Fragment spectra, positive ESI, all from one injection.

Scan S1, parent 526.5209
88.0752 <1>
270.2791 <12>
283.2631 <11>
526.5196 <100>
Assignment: Composition C33H68NO3+; not identified further. Confidence 0.98. RT = 9.6 min.
Peak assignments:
526.5196 C33H68NO3+ (precursor)
283.2631 C18H35O2+
270.2791 C17H36NO+
88.0752 C4H10NO+
Candidates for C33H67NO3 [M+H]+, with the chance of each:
N-(2-hydroxyethyl)-N-(2-hydroxypentadecyl)hexadecanamide, CCCCCCCCCCCCCCCC(=O)N(CCO)CC(O)CCCCCCCCCCCCC, p=5%
N-(1,4-dihydroxyheptadecan-3-yl)hexadecanamide, CCCCCCCCCCCCCCCC(=O)NC(CCO)C(O)CCCCCCCCCCCCC, p=4%
N-(2,3-dihydroxypropyl)-N-tetradecylhexadecanamide, CCCCCCCCCCCCCCCC(=O)N(CCCCCCCCCCCCCC)CC(O)CO, p=4%
none of these, p=87%

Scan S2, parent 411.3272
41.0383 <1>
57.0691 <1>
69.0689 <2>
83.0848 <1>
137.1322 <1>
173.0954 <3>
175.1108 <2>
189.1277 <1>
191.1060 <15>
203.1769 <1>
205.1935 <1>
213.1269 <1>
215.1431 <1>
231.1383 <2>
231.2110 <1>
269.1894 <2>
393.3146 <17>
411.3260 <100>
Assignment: Composition C28H43O2+; not identified further. Confidence 1.00. RT = 9.2 min.
Peak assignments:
411.3260 C28H43O2+ (precursor)
393.3146 C28H41O+ (loss of H2O)
269.1894 C19H25O+ (loss of C9H18O)
231.1383 C15H19O2+ (loss of C13H24)
215.1431 C15H19O+ (loss of C13H24O)
213.1269 C15H17O+ (loss of C13H26O)
191.1060 C12H15O2+
189.1277 C13H17O+
175.1108 C12H15O+
173.0954 C12H13O+
83.0848 C6H11+
69.0689 C5H9+
57.0691 C4H9+

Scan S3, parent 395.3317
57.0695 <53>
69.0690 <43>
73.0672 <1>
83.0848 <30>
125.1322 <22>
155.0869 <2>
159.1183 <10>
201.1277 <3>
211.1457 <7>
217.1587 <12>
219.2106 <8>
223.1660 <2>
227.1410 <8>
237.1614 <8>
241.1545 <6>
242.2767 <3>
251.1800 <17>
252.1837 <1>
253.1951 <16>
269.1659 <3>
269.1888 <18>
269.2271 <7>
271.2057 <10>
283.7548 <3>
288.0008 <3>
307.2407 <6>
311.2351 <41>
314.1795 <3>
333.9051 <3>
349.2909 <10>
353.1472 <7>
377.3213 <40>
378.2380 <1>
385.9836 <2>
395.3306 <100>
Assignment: Composition C28H43O+; not identified further. Confidence 1.00. RT = 9.4 min.
Peak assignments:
395.3306 C28H43O+ (precursor)
377.3213 C28H41+ (loss of H2O)
311.2351 C22H31O+ (loss of C6H12)
307.2407 C23H31+ (loss of C5H12O)
271.2057 C19H27O+ (loss of C9H16)
269.2271 C20H29+ (loss of C8H14O)
269.1888 C19H25O+ (loss of C9H18)
253.1951 C19H25+ (loss of C9H18O)
251.1800 C19H23+ (loss of C9H20O)
227.1410 C16H19O+ (loss of C12H24)
219.2106 C16H27+ (loss of C12H16O)
217.1587 C15H21O+ (loss of C13H22)
201.1277 C14H17O+ (loss of C14H26)
125.1322 C9H17+
83.0848 C6H11+
69.0690 C5H9+
57.0695 C4H9+

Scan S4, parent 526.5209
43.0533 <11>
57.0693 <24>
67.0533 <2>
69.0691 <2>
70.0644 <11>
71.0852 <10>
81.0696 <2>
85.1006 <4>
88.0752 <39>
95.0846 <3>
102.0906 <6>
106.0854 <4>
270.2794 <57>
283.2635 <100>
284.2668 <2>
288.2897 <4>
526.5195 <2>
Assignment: Composition C33H68NO3+; not identified further. Confidence 0.98. RT = 9.6 min.
Peak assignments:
526.5195 C33H68NO3+ (precursor)
288.2897 C17H38NO2+
283.2635 C18H35O2+
270.2794 C17H36NO+
85.1006 C6H13+
71.0852 C5H11+
57.0693 C4H9+
43.0533 C3H7+

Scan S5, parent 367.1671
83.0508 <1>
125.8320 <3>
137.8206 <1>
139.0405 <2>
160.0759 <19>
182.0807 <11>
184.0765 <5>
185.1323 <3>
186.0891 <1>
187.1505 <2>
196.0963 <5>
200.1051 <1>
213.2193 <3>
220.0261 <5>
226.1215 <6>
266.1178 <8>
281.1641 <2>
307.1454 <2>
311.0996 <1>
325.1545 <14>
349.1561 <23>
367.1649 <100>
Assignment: C21H23N2O4+; most likely C21H22N2O4 as [M+H]+. No structure assigned. Confidence 0.94. RT = 9.5 min.
Peak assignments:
367.1649 C21H23N2O4+ (precursor)
349.1561 C21H21N2O3+ (loss of H2O)
325.1545 C19H21N2O3+ (loss of C2H2O)
307.1454 C19H19N2O2+ (loss of C2H4O2)
281.1641 C18H21N2O+ (loss of C3H2O3)
266.1178 C17H16NO2+ (loss of C4H7NO2)
226.1215 C15H16NO+ (loss of C6H7NO3)
196.0963 C10H14NO3+ (loss of C11H9NO)
185.1323 C14H17+ (loss of C7H6N2O4)
184.0765 C12H10NO+ (loss of C9H13NO3)
182.0807 C9H12NO3+ (loss of C12H11NO)
160.0759 C10H10NO+
Candidates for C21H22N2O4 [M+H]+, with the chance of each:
Speradine a, CC(=O)C1=C(O)C2C3C4C(=O)N(C)c5cccc(c54)CC3C(C)(C)N2C1=O, p=39%
none of these, p=61%

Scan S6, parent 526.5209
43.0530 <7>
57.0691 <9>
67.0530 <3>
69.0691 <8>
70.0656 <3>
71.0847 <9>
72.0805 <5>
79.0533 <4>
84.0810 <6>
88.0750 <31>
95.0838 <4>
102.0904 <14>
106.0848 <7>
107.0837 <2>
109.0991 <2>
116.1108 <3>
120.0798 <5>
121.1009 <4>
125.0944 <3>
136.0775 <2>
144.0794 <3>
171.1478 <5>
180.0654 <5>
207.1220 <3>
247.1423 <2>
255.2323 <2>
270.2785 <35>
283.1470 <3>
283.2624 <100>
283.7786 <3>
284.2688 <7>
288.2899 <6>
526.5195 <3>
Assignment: Composition C33H68NO3+; not identified further. Confidence 0.98. RT = 9.5 min.
Peak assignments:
526.5195 C33H68NO3+ (precursor)
288.2899 C17H38NO2+
283.2624 C18H35O2+
270.2785 C17H36NO+
79.0533 C6H7+
71.0847 C5H11+
69.0691 C5H9+
57.0691 C4H9+

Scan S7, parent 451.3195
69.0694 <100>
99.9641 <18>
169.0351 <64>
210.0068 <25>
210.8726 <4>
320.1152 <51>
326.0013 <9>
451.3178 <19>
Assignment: Unknown. RT = 9.4 min

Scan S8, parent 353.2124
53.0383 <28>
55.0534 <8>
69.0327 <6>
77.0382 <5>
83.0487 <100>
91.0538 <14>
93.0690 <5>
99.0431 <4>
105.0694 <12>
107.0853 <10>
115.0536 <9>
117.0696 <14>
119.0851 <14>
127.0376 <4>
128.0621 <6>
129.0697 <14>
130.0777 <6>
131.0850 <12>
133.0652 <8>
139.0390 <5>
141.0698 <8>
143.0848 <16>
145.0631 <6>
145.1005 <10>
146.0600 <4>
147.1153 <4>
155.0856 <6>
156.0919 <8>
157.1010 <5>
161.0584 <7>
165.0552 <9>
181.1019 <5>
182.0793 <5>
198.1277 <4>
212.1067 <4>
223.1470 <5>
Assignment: C23H29O3+; most likely C23H28O3 as [M+H]+. No structure assigned. Confidence 0.75. RT = 9.3 min.
Peak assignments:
223.1470 C17H19+ (loss of C6H10O3)
181.1019 C14H13+ (loss of C9H16O3)
165.0552 C9H9O3+ (loss of C14H20)
161.0584 C10H9O2+ (loss of C13H20O)
157.1010 C12H13+ (loss of C11H16O3)
155.0856 C12H11+ (loss of C11H18O3)
145.1005 C11H13+
143.0848 C11H11+
141.0698 C11H9+
139.0390 C7H7O3+
133.0652 C9H9O+
131.0850 C10H11+
129.0697 C10H9+
127.0376 C6H7O3+
119.0851 C9H11+
117.0696 C9H9+
115.0536 C9H7+
107.0853 C8H11+
105.0694 C8H9+
99.0431 C5H7O2+
93.0690 C7H9+
91.0538 C7H7+
83.0487 C5H7O+
77.0382 C6H5+
69.0327 C4H5O+
55.0534 C4H7+
53.0383 C4H5+
Candidates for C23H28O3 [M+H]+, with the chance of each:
Citreoviripyrone A, COc1cc(=O)oc(C=CC=CC2C(C)C3(C)C=C(C)C=C(C)C23)c1C, p=23%
Citreomontanin, CC=C(C)C=C(C)C=C(C)C=CC=CC=Cc1oc(=O)cc(OC)c1C, p=5%
COc1oc(CCC(C)=CC(C)=Cc2ccc(C)cc2)c(C)c(=O)c1C, p=4%
CCC=C(C)C=C(C)C=CC=CC=CC=Cc1oc(=O)cc(OC)c1C, p=4%
none of these, p=64%

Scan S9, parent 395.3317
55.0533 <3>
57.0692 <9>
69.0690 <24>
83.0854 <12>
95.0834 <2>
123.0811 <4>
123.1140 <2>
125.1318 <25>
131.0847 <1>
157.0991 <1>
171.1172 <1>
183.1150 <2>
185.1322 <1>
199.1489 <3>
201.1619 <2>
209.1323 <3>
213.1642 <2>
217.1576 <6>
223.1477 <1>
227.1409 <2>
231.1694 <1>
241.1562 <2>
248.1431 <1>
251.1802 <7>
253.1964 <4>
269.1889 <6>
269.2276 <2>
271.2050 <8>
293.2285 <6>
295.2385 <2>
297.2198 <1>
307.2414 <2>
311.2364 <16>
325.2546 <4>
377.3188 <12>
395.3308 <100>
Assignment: Composition C28H43O+; not identified further. Likely class: Steroids and steroid derivatives. Confidence 1.00. RT = 9.6 min.
Peak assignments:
395.3308 C28H43O+ (precursor)
377.3188 C28H41+ (loss of H2O)
311.2364 C22H31O+ (loss of C6H12)
307.2414 C23H31+ (loss of C5H12O)
297.2198 C21H29O+ (loss of C7H14)
271.2050 C19H27O+ (loss of C9H16)
269.2276 C20H29+ (loss of C8H14O)
269.1889 C19H25O+ (loss of C9H18)
251.1802 C19H23+ (loss of C9H20O)
227.1409 C16H19O+ (loss of C12H24)
223.1477 C17H19+ (loss of C11H24O)
217.1576 C15H21O+ (loss of C13H22)
213.1642 C16H21+ (loss of C12H22O)
209.1323 C16H17+ (loss of C12H26O)
201.1619 C15H21+ (loss of C13H22O)
199.1489 C15H19+ (loss of C13H24O)
185.1322 C14H17+
171.1172 C13H15+
131.0847 C10H11+
125.1318 C9H17+
123.0811 C8H11O+
83.0854 C6H11+
69.0690 C5H9+
57.0692 C4H9+
55.0533 C4H7+

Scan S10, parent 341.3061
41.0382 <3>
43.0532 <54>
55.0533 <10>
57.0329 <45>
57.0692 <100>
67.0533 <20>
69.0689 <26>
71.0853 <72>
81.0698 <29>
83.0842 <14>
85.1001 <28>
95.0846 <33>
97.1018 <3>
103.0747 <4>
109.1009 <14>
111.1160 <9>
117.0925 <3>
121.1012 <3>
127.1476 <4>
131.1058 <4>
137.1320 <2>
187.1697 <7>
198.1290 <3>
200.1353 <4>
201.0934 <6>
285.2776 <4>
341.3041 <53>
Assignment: Composition C21H41O3+; not identified further. Confidence 1.00. RT = 9.3 min.
Peak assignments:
341.3041 C21H41O3+ (precursor)
285.2776 C18H37O2+ (loss of C3H4O)
187.1697 C11H23O2+ (loss of C10H18O)
111.1160 C8H15+
109.1009 C8H13+
95.0846 C7H11+
85.1001 C6H13+
83.0842 C6H11+
81.0698 C6H9+
71.0853 C5H11+
69.0689 C5H9+
67.0533 C5H7+
57.0692 C4H9+
57.0329 C3H5O+
55.0533 C4H7+
43.0532 C3H7+

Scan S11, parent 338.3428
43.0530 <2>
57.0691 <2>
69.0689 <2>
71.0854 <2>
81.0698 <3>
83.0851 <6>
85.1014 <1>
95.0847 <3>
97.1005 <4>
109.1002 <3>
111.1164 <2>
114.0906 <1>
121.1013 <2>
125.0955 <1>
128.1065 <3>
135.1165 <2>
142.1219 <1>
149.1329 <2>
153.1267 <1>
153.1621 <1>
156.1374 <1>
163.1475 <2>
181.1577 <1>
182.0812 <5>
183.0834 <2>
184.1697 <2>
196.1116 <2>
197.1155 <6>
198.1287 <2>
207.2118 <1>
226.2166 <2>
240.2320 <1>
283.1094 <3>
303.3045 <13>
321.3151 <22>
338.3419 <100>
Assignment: C22H44NO+; most likely C22H43NO as [M+H]+. No structure assigned. Confidence 0.96. RT = 9.7 min.
Peak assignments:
338.3419 C22H44NO+ (precursor)
321.3151 C22H41O+ (loss of NH3)
303.3045 C22H39+ (loss of H2O + NH3)
240.2320 C15H30NO+ (loss of C7H14)
226.2166 C14H28NO+ (loss of C8H16)
184.1697 C11H22NO+ (loss of C11H22)
181.1577 C12H21O+ (loss of C10H23N)
163.1475 C12H19+ (loss of C10H25NO)
156.1374 C9H18NO+ (loss of C13H26)
153.1267 C10H17O+ (loss of C12H27N)
149.1329 C11H17+ (loss of C11H27NO)
142.1219 C8H16NO+ (loss of C14H28)
135.1165 C10H15+
128.1065 C7H14NO+
125.0955 C8H13O+
121.1013 C9H13+
114.0906 C6H12NO+
111.1164 C8H15+
109.1002 C8H13+
97.1005 C7H13+
95.0847 C7H11+
85.1014 C6H13+
83.0851 C6H11+
81.0698 C6H9+
71.0854 C5H11+
69.0689 C5H9+
57.0691 C4H9+

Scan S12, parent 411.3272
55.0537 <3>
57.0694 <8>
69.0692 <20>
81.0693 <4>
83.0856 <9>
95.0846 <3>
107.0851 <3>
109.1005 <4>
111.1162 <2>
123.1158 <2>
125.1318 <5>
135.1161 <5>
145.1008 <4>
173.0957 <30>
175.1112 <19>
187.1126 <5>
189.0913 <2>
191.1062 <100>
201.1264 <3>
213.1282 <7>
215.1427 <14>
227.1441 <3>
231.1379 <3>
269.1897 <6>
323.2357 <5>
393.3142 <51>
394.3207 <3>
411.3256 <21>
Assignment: Composition C28H43O2+; not identified further. Confidence 1.00. RT = 9.2 min.
Peak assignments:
411.3256 C28H43O2+ (precursor)
393.3142 C28H41O+ (loss of H2O)
323.2357 C23H31O+ (loss of C5H12O)
269.1897 C19H25O+ (loss of C9H18O)
215.1427 C15H19O+ (loss of C13H24O)
213.1282 C15H17O+ (loss of C13H26O)
191.1062 C12H15O2+
187.1126 C13H15O+
175.1112 C12H15O+
173.0957 C12H13O+
135.1161 C10H15+
125.1318 C9H17+
83.0856 C6H11+
69.0692 C5H9+
57.0694 C4H9+
Candidates, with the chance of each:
C=C(CCC(C)C1CCC2C3=C(CCC21C)C1(C)CCC(O)CC1=CC3=O)C(C)C as [M+H]+ (in silico), p=10%
Ergosterol peroxide, CC(C)C(C)C=CC(C)C1CCC2C1(C)CCC1C23C=CC2(CC(O)CCC12C)OO3 as [M+H-H2O]+, p=4%
none of these, p=86%

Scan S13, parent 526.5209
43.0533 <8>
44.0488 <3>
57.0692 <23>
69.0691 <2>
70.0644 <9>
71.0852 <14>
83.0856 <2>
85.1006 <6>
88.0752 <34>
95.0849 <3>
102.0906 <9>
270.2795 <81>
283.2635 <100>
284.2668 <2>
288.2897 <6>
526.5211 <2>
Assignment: Composition C33H68NO3+; not identified further. Confidence 0.98. RT = 9.7 min.
Peak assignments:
526.5211 C33H68NO3+ (precursor)
288.2897 C17H38NO2+
283.2635 C18H35O2+
270.2795 C17H36NO+
85.1006 C6H13+
71.0852 C5H11+
57.0692 C4H9+
43.0533 C3H7+

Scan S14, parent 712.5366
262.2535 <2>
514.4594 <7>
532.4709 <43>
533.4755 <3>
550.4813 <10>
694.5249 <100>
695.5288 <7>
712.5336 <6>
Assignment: C40H74NO9+; most likely C40H73NO9 as [M+H]+. No structure assigned. Likely class: Sphingolipids. Confidence 0.98. RT = 9.8 min.
Peak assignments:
712.5336 C40H74NO9+ (precursor)
694.5249 C40H72NO8+ (loss of H2O)
550.4813 C34H64NO4+ (loss of C6H10O5)
532.4709 C34H62NO3+ (loss of C6H12O6)
514.4594 C34H60NO2+ (loss of C6H14O7)

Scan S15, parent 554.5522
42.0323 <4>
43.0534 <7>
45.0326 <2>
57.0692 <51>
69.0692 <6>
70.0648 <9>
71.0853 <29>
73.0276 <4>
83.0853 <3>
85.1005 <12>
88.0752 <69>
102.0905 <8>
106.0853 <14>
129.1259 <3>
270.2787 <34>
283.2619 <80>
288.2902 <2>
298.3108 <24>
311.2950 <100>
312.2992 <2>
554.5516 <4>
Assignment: Composition C35H72NO3+; not identified further. Confidence 0.99. RT = 9.8 min.
Peak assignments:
554.5516 C35H72NO3+ (precursor)
311.2950 C20H39O2+
298.3108 C19H40NO+
283.2619 C18H35O2+
270.2787 C17H36NO+
85.1005 C6H13+
71.0853 C5H11+
69.0692 C5H9+
57.0692 C4H9+
43.0534 C3H7+

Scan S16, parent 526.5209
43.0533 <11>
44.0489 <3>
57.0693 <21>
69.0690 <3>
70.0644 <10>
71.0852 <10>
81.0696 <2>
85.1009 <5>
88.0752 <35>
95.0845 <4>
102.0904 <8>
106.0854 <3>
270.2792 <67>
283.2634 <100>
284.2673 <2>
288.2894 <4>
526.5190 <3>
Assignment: Composition C33H68NO3+; not identified further. Confidence 0.98. RT = 9.6 min.
Peak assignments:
526.5190 C33H68NO3+ (precursor)
288.2894 C17H38NO2+
283.2634 C18H35O2+
270.2792 C17H36NO+
85.1009 C6H13+
71.0852 C5H11+
57.0693 C4H9+
43.0533 C3H7+

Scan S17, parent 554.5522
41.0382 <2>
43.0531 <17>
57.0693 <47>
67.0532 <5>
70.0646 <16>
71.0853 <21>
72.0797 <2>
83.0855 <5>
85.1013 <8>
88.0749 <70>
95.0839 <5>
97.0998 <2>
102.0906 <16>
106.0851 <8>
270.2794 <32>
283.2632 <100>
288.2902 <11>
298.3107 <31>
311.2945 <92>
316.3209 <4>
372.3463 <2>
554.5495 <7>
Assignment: Composition C35H72NO3+; not identified further. Confidence 0.99. RT = 9.8 min.
Peak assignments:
554.5495 C35H72NO3+ (precursor)
311.2945 C20H39O2+
298.3107 C19H40NO+
288.2902 C17H38NO2+
283.2632 C18H35O2+
270.2794 C17H36NO+
85.1013 C6H13+
83.0855 C6H11+
71.0853 C5H11+
67.0532 C5H7+
57.0693 C4H9+
43.0531 C3H7+

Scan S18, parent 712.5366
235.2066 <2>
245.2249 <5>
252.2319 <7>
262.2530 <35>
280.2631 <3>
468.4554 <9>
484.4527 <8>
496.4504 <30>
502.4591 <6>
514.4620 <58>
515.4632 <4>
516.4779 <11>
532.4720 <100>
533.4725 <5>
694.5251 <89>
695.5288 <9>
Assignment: [M+H]+ of HexCer 34:3;O3, C40H73NO9. Confidence 0.97. RT = 9.7 min.
Peak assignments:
694.5251 C40H72NO8+ (loss of H2O)
532.4720 C34H62NO3+ (loss of C6H12O6)
516.4779 C34H62NO2+ (loss of C6H12O7)
514.4620 C34H60NO2+ (loss of C6H14O7)
502.4591 C33H60NO2+
484.4527 C33H58NO+
468.4554 C33H58N+
262.2530 C18H32N+
252.2319 C16H30NO+
245.2249 C18H29+

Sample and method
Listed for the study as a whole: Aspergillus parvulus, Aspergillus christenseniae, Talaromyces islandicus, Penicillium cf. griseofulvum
Instrument: 6545 Q-TOF LC/MS
Study: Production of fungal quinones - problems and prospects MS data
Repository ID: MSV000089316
